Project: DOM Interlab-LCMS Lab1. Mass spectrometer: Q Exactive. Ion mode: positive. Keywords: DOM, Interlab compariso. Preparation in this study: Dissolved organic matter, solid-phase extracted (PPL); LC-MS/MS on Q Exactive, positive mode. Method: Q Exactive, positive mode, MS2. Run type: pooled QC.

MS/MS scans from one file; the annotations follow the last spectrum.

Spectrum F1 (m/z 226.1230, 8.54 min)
91.0543 999 C7H7+
114.9563 47
117.9797 50
148.0757 103 C9H10NO+
161.9697 134
181.1014 113 C14H13+
226.1230 183 C15H16NO+ (precursor)
Spectrum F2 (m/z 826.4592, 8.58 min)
81.0701 154 C6H9+
85.0286 182 C4H5O2+
95.0856 422 C7H11+
107.0857 158 C8H11+
109.1013 206 C8H13+
119.0858 93 C9H11+
121.1013 244 C9H13+
135.1168 166 C10H15+
137.1327 190 C10H17+
141.0183 631 C6H5O4+
147.1168 92 C11H15+
149.1325 141 C11H17+
159.0290 229 C6H7O5+
177.1639 344 C13H21+
189.1637 381 C14H21+
191.1795 891 C14H23+
203.1796 405 C15H23+
235.1694 266 C15H23O2+
261.1851 154 C17H25O2+
289.2160 176
301.2163 121
439.3574 999 C30H47O2+
Spectrum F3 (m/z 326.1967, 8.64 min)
81.0701 495 C6H9+
108.0444 667 C6H6NO+
123.1169 405 C9H15+
154.0499 167 C7H8NO3+
158.1539 59 C9H20NO+
168.0656 295 C8H10NO3+
186.0761 999 C8H12NO4+
326.2011 86
Spectrum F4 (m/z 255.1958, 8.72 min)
85.0649 111 C5H9O+
95.0857 278 C7H11+
107.0856 306 C8H11+
109.1013 663 C8H13+
111.0805 101 C7H11O+
113.0598 207 C6H9O2+
121.1013 443 C9H13+
123.0805 93 C8H11O+
123.1168 101 C9H15+
135.1169 233 C10H15+
137.0962 208 C9H13O+
151.1120 154 C10H15O+
161.1326 267 C12H17+
163.1480 110 C12H19+
175.1484 119 C13H19+
177.1275 144 C12H17O+
177.1638 243 C13H21+
179.1432 245 C12H19O+
191.1795 673 C14H23+
201.1640 113 C15H21+
219.1747 475 C15H23O+
237.1851 999 C15H25O2+
Spectrum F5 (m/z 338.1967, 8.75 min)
79.0545 90 C6H7+
80.0497 47 C5H6N+
81.0701 90 C6H9+
93.0700 192 C7H9+
95.0857 109 C7H11+
97.0650 152 C6H9O+
107.0857 232 C8H11+
108.0445 801 C6H6NO+
135.1170 576 C10H15+
140.0707 41 C7H10NO2+
153.1276 182 C10H17O+
154.0500 178 C7H8NO3+
168.0657 243 C8H10NO3+
186.0763 999 C8H12NO4+
338.1967 189 C18H28NO5+ (precursor)
Spectrum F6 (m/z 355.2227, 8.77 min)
79.0545 43 C6H7+
81.0701 49 C6H9+
93.0700 107 C7H9+
95.0855 61 C7H11+
97.0649 83 C6H9O+
107.0855 127 C8H11+
108.0445 457 C6H6NO+
135.1169 446 C10H15+
153.1275 167 C10H17O+
154.0500 115 C7H8NO3+
168.0656 190 C8H10NO3+
186.0762 999 C8H12NO4+
338.1964 483 C18H28NO5+
Spectrum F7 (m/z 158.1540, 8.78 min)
81.0701 13 C6H9+
88.0758 107 C4H10NO+
102.0915 213 C5H12NO+
112.0757 17
116.1071 42 C6H14NO+
158.1541 999 C9H20NO+ (precursor)
Spectrum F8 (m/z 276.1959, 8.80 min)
107.0492 999 C7H7O+
135.1168 69 C10H15+
153.1275 106 C10H17O+
170.1541 150 C10H20NO+
182.1537 60 C11H20NO+
276.1965 71 C17H26NO2+ (precursor)
Spectrum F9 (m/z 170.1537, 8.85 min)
79.0545 64 C6H7+
81.0701 308 C6H9+
83.0493 67 C5H7O+
83.0857 141 C6H11+
86.0602 161 C4H8NO+
93.0700 232 C7H9+
95.0856 278 C7H11+
97.0649 403 C6H9O+
100.0758 401 C5H10NO+
107.0856 354 C8H11+
109.1013 145 C8H13+
111.0806 208 C7H11O+
111.1169 250 C8H15+
114.0915 460 C6H12NO+
128.1070 50 C7H14NO+
128.1433 84 C8H18N+
135.1169 948 C10H15+
153.1275 947 C10H17O+
170.1541 999 C10H20NO+ (precursor)
Spectrum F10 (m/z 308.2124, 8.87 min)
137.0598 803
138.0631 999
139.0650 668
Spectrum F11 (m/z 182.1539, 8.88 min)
81.0701 56 C6H9+
83.0857 27 C6H11+
84.0810 35 C5H10N+
91.0543 19 C7H7+
93.0700 39 C7H9+
100.0759 43 C5H10NO+
105.0700 63 C8H9+
107.0856 87 C8H11+
109.1013 264 C8H13+
114.0915 107 C6H12NO+
123.1168 43 C9H15+
126.0914 110 C7H12NO+
133.1013 301 C10H13+
135.1169 106 C10H15+
138.1279 52 C9H16N+
147.1168 35 C11H15+
151.1119 110 C10H15O+
153.1275 100 C10H17O+
165.1275 16 C11H17O+
182.1541 999 C11H20NO+ (precursor)
Spectrum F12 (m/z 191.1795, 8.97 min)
83.0857 171 C6H11+
91.0543 152 C7H7+
93.0701 278 C7H9+
95.0853 46 C7H11+
105.0702 81 C8H9+
107.0856 625 C8H11+
119.0857 349 C9H11+
121.1012 324 C9H13+
133.1015 79 C10H13+
135.1169 999 C10H15+
137.0963 58
149.1327 132 C11H17+
191.1797 201 C14H23+ (precursor)
Spectrum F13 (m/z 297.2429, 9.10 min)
81.0701 396 C6H9+
83.0857 112 C6H11+
85.0650 138 C5H9O+
90.9770 73
93.0701 150 C7H9+
95.0857 468 C7H11+
97.1014 71 C7H13+
107.0854 155 C8H11+
109.1014 352 C8H13+
121.1012 171 C9H13+
123.1166 175 C9H15+
133.1015 79 C10H13+
135.1168 160 C10H15+
147.1171 113 C11H15+
149.1327 113 C11H17+
161.1322 146 C12H17+
179.1433 87 C12H19O+
193.1600 72 C13H21O+
243.2112 145 C18H27+
261.2218 311 C18H29O+
279.2322 999 C18H31O2+
297.2430 97 C18H33O3+ (precursor)
Spectrum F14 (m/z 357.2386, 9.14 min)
81.0701 231 C6H9+
90.9767 40
95.0856 107 C7H11+
108.0445 345 C6H6NO+
137.1326 107 C10H17+
154.0500 101 C7H8NO3+
168.0657 221 C8H10NO3+
172.1699 49 C10H22NO+
186.0762 999 C8H12NO4+
340.2122 440 C18H30NO5+
Spectrum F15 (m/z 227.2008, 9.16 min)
81.0701 228 C6H9+
83.0857 253 C6H11+
85.0650 188 C5H9O+
90.9768 459
93.0700 122 C7H9+
95.0856 999 C7H11+
97.1013 111 C7H13+
99.0806 123 C6H11O+
107.0856 402 C8H11+
109.1013 971 C8H13+
111.1169 74 C8H15+
113.0962 70 C7H13O+
121.1013 658 C9H13+
123.1169 493 C9H15+
127.1118 92 C8H15O+
135.1169 556
139.1119 82 C9H15O+
149.1326 635 C11H17+
151.1483 970 C11H19+
153.1275 63 C10H17O+
191.1796 820 C14H23+
227.2005 138 C14H27O2+ (precursor)
Spectrum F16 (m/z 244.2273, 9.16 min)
81.0701 100 C6H9+
83.0857 109 C6H11+
85.0652 83 C5H9O+
93.0699 46 C7H9+
95.0857 453 C7H11+
97.1013 69 C7H13+
99.0805 95 C6H11O+
107.0856 173 C8H11+
109.1013 429 C8H13+
121.1013 324 C9H13+
123.1169 253 C9H15+
127.1119 106 C8H15O+
135.1170 303
139.1120 45
149.1327 352 C11H17+
151.1483 551 C11H19+
191.1796 999 C14H23+
209.1899 77 C14H25O+
227.2008 807 C14H27O2+
Spectrum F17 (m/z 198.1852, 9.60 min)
83.0858 99 C6H11+
85.1010 53 C6H13+
91.0543 999 C7H7+
100.0758 100 C5H10NO+
107.0857 51 C8H11+
111.0808 62 C7H11O+
114.0912 68 C6H12NO+
115.0655 44
121.1014 54 C9H13+
128.1072 197 C7H14NO+
130.9627 51
142.1229 173 C8H16NO+
148.1529 51
149.1326 60 C11H17+
198.1854 548 C12H24NO+ (precursor)
Spectrum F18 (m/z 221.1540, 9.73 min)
80.9479 53
90.9768 93
119.0858 163 C9H11+
137.0598 269 C8H9O2+
137.0961 210 C9H13O+
147.0804 168 C10H11O+
151.0755 182 C9H11O2+
165.0912 999 C10H13O2+
175.1481 52 C13H19+
221.1539 232 C14H21O2+ (precursor)
Spectrum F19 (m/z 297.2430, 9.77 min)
81.0701 117 C6H9+
83.0857 135 C6H11+
95.0856 305 C7H11+
107.0859 137 C8H11+
109.1013 894 C8H13+
111.0805 115 C7H11O+
121.1012 217 C9H13+
123.1170 255 C9H15+
135.1171 137 C10H15+
137.0962 436 C9H13O+
137.1322 100 C10H17+
139.1120 159 C9H15O+
149.1327 420 C11H17+
151.1120 110 C10H15O+
151.1482 140 C11H19+
155.1068 93 C9H15O2+
203.1797 185 C15H23+
233.2267 201 C17H29+
243.2113 127 C18H27+
261.2213 198 C18H29O+
279.2321 999 C18H31O2+
297.2423 112 C18H33O3+ (precursor)
Spectrum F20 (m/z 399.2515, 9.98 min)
83.0858 259 C6H11+
98.9842 164 H4O4P+
101.0962 246 C6H13O+ from *CCOCCCC
124.9998 61 C2H6O4P+
143.0105 176 C2H8O5P+
199.0731 999 C6H16O5P+
299.1620 383 C12H28O6P+ from *OP(=O)(OCCOCCCC)OCCOCCCC
399.2504 67 C18H40O7P+ (precursor)
Spectrum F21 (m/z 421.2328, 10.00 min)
80.9481 47
90.9768 58
146.9819 267 C2H5NaO4P+
158.9646 26
203.0443 50 C6H13NaO4P+
208.9410 11
216.9229 35
221.0555 93 C6H15NaO5P+
226.9527 20
321.1440 265 C12H27NaO6P+
413.8076 13
421.2328 999 C18H39NaO7P+ (precursor)
Spectrum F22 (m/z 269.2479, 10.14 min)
81.0701 206 C6H9+
83.0858 253 C6H11+
85.0650 119 C5H9O+
95.0856 367 C7H11+
97.1013 175 C7H13+
107.0857 176 C8H11+
109.1013 999 C8H13+
111.1170 200 C8H15+
121.1013 221 C9H13+
123.1170 750 C9H15+
127.1119 214 C8H15O+
135.1169 198 C10H15+
137.1327 422 C10H17+
149.1327 229
151.1483 125 C11H19+
163.1483 210
165.1639 45 C12H21+
177.1640 141
191.1796 249 C14H23+
193.1952 64 C14H25+
233.2268 186 C17H29+
269.2476 171 C17H33O2+ (precursor)
Spectrum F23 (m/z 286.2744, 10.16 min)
81.0701 139 C6H9+
83.0858 234 C6H11+
85.0649 83 C5H9O+
95.0857 319 C7H11+
97.1014 145 C7H13+
99.0807 60 C6H11O+
107.0856 122 C8H11+
109.1013 999 C8H13+
111.1171 194 C8H15+
121.1012 188 C9H13+
123.1169 828 C9H15+
127.1119 304 C8H15O+
135.1167 162 C10H15+
137.1326 412 C10H17+
149.1325 273 C11H17+
151.1482 155 C11H19+
163.1482 276
177.1640 185
191.1796 337 C14H23+
193.1953 95 C14H25+
233.2267 360 C17H29+
269.2477 907 C17H33O2+
Spectrum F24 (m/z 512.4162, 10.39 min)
89.0598 999 C4H9O2+
133.0860 788 C6H13O3+
177.1122 159 C8H17O4+
239.1472 45
327.2013 400 C14H31O8+
Spectrum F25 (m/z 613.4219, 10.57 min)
241.0861 106 C15H13O3+
259.0967 405 C15H15O4+
271.0967 928 C16H15O4+
273.1122 999 C16H17O4+

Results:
F1 (226.1230): Ion C15H16NO+, likely [M+H]+ of C15H15NO; structure open. Likely class: Benzene and substituted derivatives.
Structure candidates for C15H15NO [M+H]+, most likely first: N-Benzyl-2-phenylacetamide, O=C(Cc1ccccc1)NCc1ccccc1, p=0.24 | N,N-dibenzylformamide, O=CN(Cc1ccccc1)Cc1ccccc1, p=0.06 | something else, p=0.70
F2 (826.4592): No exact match. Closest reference: Zingibroside R1, CC1(C)CCC2(C(=O)O)CCC3(C)C(=CCC4C5(C)CCC(OC6OC(C(=O)O)C(O)C(O)C6OC6OC(CO)C(O)C(O)C6O)C(C)(C)C5CCC43C)C2C1 ([M+NH4]+ 812.4791), shifted by +13.9793 (+O -H2). Likely C42H64O15, observed as [M+NH4]+. Suggests CH2 oxidized to a carbonyl. Treat the relationship as a lead only.
F3 (326.1967): Ion formula C17H28NO5+; adduct and structure open.
F4 (255.1958): Ion formula C15H27O3+; adduct and structure open.
F5 (338.1967): Ion formula C18H28NO5+; adduct and structure open. Co-elutes with F6, which gives this ion as a fragment: possibly formed in the source.
F6 (355.2227): Ion formula C18H31N2O5+; adduct and structure open.
F7 (158.1540): Ion C9H20NO+, likely [M+H]+ of C9H19NO; structure open.
Structure candidates for C9H19NO [M+H]+, most likely first: N,6-dimethylheptanamide, CNC(=O)CCCCC(C)C, p=0.22 | N,5-dimethylheptanamide, CCC(C)CCCC(=O)NC, p=0.06 | 6-methyloctanamide, CCC(C)CCCCC(N)=O, p=0.06 | something else, p=0.66
F8 (276.1959): Ion C17H26NO2+, likely [M+H]+ of C17H25NO2; structure open.
F9 (170.1537): Ion formula C10H20NO+; adduct and structure open. Co-elutes with F8, which gives this ion as a fragment: possibly formed in the source.
F10 (308.2124): No confident match or formula.
F11 (182.1539): Ion C11H20NO+, likely [M+H]+ of C11H19NO; structure open.
F12 (191.1795): Ion formula C14H23+; adduct and structure open. Possibly formed in the source.
F13 (297.2429): Ion formula C18H33O3+; adduct and structure open.
F14 (357.2386): Ion C18H33N2O5+, likely [M+NH4]+ of C18H29NO5; structure open.
F15 (227.2008): Ion C14H27O2+, likely [M+H]+ of C14H26O2; structure open.
F16 (244.2273): Ion formula C14H30NO2+; adduct and structure open.
F17 (198.1852): Ion C12H24NO+, likely [M+H]+ of C12H23NO; structure open.
F18 (221.1540): Ion formula C14H21O2+; adduct and structure open.
F19 (297.2430): Ion C18H33O3+, likely [M+H]+ of C18H32O3; structure open.
F20 (399.2515): Putatively Tri(butoxyethyl)phosphate (C18H39O7P, [M+H]+): CCCCOCCOP(=O)(OCCOCCCC)OCCOCCCC
F21 (421.2328): Ion C18H39NaO7P+, likely [M+Na]+ of C18H39O7P; structure open. Likely class: Organic phosphoric acids and derivatives.
Structure candidates for C18H39O7P [M+Na]+, most likely first: Tri(butoxyethyl)phosphate, CCCCOCCOP(=O)(OCCOCCCC)OCCOCCCC, p=0.17 | something else, p=0.83
F22 (269.2479): Ion formula C17H33O2+; adduct and structure open.
F23 (286.2744): Ion C17H36NO2+, likely [M+NH4]+ of C17H32O2; structure open.
F24 (512.4162): Ion C26H58NO8+, likely [M+NH4]+ of C26H54O8; structure open. Likely class: Organooxygen compounds.
Structure candidates for C26H54O8 [M+NH4]+, most likely first: Dodecylheptaglycol, CCCCCCCCCCCCOCCOCCOCCOCCOCCOCCOCCO, p=0.30 | CCCCCCCCCCC(C)OCCOCCOCCOCCOCCOCCOCCO (in silico), p=0.05 | something else, p=0.65
F25 (613.4219): Ion formula C36H57N2O6+; adduct and structure open. Likely class: Benzene and substituted derivatives.
